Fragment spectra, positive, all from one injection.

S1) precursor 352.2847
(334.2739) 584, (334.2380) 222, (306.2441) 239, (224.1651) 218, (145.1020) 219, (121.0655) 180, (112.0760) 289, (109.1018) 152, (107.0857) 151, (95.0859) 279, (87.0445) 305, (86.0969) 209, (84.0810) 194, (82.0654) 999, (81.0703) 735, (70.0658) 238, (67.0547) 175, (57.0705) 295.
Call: Assigned ions: 82.0654 C5H8N+, 81.0703 C6H9+. Composition C21H38NO3+; not identified further. Estimated probability 0.99. Elutes at 3.0 min.

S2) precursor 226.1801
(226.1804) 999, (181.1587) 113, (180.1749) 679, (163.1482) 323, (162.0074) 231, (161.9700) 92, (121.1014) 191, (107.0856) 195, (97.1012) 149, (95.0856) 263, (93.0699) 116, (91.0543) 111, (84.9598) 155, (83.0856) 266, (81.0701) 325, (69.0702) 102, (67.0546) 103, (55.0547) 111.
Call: Fragment formulas: 180.1749 C12H22N+, 163.1482 C12H19+, 107.0856 C8H11+, 95.0856 C7H11+, 83.0856 C6H11+, 81.0701 C6H9+. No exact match. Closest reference: FA 13:1;O2 ([M+H-H2O]+ 227.1642), shifted by -0.9840 (+HN -O). Ion formula C13H24NO2+. The scaffold is a hypothesis. Elutes at 3.0 min.

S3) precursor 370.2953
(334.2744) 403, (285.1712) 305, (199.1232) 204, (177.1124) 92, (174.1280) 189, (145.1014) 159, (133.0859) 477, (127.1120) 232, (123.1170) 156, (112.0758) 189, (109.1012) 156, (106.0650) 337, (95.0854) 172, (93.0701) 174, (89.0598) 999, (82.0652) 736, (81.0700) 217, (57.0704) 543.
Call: Main product ions: 334.2744 C21H36NO2+, 106.0650 C7H8N+, 82.0652 C5H8N+, 57.0704 C4H9+. Composition C21H40NO4+; not identified further. Estimated probability 0.97. Elutes at 3.0 min.

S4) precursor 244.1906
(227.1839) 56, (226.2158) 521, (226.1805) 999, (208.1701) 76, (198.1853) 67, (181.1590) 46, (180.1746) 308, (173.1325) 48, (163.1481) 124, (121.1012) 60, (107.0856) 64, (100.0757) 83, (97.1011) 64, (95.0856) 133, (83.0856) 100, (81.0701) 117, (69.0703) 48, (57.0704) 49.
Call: Fragment formulas: 226.1805 C13H24NO2+, 180.1746 C12H22N+. C13H26NO3+; most likely C13H25NO3 as [M+H]+. No structure assigned. Estimated probability 0.96. Elutes at 3.0 min.
Structure candidates for C13H25NO3 [M+H]+, most likely first: 13-amino-13-oxotridecanoic acid, NC(=O)CCCCCCCCCCCC(=O)O (in silico) 0.09; N-Undecanoylglycine, CCCCCCCCCCC(=O)NCC(=O)O 0.05; something else 0.86

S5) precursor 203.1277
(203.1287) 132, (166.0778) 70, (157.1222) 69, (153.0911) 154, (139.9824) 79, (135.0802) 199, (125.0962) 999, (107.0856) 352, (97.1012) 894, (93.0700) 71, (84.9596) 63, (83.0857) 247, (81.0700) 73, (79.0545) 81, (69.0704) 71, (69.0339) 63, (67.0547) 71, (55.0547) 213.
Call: Main product ions: 125.0962 C8H13O+, 107.0856 C8H11+, 97.1012 C7H13+, 83.0857 C6H11+. C10H19O4+; most likely C10H18O4 as [M+H]+. No structure assigned. Estimated probability 0.98. Elutes at 3.0 min.
Structure candidates for C10H18O4 [M+H]+, most likely first: COC(=O)CCCCCCCC(=O)O 0.55; Sebacic acid, O=C(O)CCCCCCCCC(=O)O 0.09; something else 0.36

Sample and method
Source given for the study: environmental samples
Instrument: Q Exactive
Preparation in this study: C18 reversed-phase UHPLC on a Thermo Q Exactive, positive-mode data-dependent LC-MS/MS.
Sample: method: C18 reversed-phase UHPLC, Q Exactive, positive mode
Project: EMP 500 Metabolomics
Repository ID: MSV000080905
